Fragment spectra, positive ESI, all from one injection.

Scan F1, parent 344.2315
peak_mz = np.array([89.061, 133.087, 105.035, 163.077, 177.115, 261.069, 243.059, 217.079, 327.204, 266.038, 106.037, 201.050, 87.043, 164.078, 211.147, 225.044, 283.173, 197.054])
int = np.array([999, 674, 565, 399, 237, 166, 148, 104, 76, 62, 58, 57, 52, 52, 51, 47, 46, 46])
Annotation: The ion is C14H34NO8+. Likely class: Organooxygen compounds. (p = 0.99). RT = 155 s.
Annotated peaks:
87.043 C4H7O2+
89.061 C4H9O2+
105.035 C7H5O+
133.087 C6H13O3+
163.077 C10H11O2+ (C4H23NO6 lost)
283.173 C12H27O7+ (C2H7NO lost)
327.204 C14H31O8+ (NH3 lost)

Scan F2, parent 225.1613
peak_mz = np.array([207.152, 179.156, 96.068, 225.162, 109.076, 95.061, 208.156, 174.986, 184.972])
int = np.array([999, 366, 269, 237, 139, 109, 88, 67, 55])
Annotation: Likely formula C12H20N2O2 ([M+H]+, ion C12H21N2O2+). Likely class: Fatty Acyls. (p = 0.99). RT = 165 s.
Annotated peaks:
95.061 C5H7N2+ (C7H14O2 lost)
109.076 C6H9N2+ (C6H12O2 lost)
179.156 C11H19N2+ (CH2O2 lost)
207.152 C12H19N2O+ (H2O lost)
225.162 C12H21N2O2+ (precursor)
Ranked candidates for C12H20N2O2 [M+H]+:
8-(1-methylimidazol-2-yl)octanoic acid, Cn1ccnc1CCCCCCCC(=O)O (50%)
none of these (50%)

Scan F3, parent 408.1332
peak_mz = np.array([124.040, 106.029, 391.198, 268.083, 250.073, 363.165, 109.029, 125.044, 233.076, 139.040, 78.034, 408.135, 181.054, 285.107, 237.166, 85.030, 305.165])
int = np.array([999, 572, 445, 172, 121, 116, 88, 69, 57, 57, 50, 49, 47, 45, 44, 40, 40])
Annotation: Likely formula C19H21NO9 ([M+H]+, ion C19H22NO9+). (p = 0.94). RT = 166 s.
Annotated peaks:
78.034 C5H4N+
85.030 C4H5O2+
106.029 C6H4NO+
109.029 C6H5O2+
124.040 C6H6NO2+
139.040 C7H7O3+
250.073 C12H12NO5+ (C7H10O4 lost)
268.083 C12H14NO6+ (C7H8O3 lost)

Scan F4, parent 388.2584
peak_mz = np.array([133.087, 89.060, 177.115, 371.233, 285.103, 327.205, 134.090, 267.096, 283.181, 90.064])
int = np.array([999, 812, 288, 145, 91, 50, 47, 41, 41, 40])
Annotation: The ion is C16H38NO9+. Likely class: Organooxygen compounds. (p = 1.00). RT = 168 s.
Annotated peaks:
89.060 C4H9O2+
133.087 C6H13O3+
327.205 C14H31O8+ (C2H7NO lost)
371.233 C16H35O9+ (NH3 lost)

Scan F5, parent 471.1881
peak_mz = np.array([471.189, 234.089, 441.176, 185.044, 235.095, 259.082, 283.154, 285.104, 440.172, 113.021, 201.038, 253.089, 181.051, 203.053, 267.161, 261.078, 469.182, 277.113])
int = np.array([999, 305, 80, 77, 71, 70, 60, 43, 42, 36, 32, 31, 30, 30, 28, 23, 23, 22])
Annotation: Likely formula C20H32O11 ([M+Na]+, ion C20H32NaO11+). (p = 0.94). RT = 169 s.
Annotated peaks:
113.021 C3H6NaO3+
181.051 C9H9O4+
253.089 C16H13O3+
267.161 C15H23O4+
441.176 C19H30NaO10+ (CH2O lost)
Ranked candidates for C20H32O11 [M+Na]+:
COc1cc(CCCO)cc(OC)c1OC(CO)COC1OC(CO)C(O)C(O)C1O (in silico) (16%)
COc1cc(OC(CO)COC2OC(CO)C(O)C(O)C2O)c(OC)cc1CCCO (8%)
none of these (76%)

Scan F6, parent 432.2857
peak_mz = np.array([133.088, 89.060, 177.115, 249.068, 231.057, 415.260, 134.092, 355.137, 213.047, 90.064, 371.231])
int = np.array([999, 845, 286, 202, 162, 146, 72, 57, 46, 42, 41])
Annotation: The ion is C18H42NO10+. Likely class: Organooxygen compounds. (p = 1.00). RT = 178 s.
Annotated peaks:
89.060 C4H9O2+
133.088 C6H13O3+
371.231 C16H35O9+ (C2H7NO lost)

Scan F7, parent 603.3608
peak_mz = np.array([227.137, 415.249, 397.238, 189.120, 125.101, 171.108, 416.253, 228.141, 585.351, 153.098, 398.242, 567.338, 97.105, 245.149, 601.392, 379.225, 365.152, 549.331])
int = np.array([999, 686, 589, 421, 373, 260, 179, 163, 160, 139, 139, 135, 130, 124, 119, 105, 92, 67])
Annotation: Ion C30H45F2N8O3+; neutral C30H44F2N8O3, RDBE 12; structure open. RT = 348 s.
Annotated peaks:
549.331 C30H39F2N8+ (3 H2O lost)
567.338 C30H41F2N8O+ (2 H2O lost)
585.351 C30H43F2N8O2+ (H2O lost)

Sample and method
Source: Homo sapiens
Acquired on: impact
This injection: material: feces; clinical group: type 1 diabetes; extract: methanol-water (1:1); method: C18 reverse phase, positive ESI, Bruker Maxis Impact
Title: SEED Grants - - Fecal
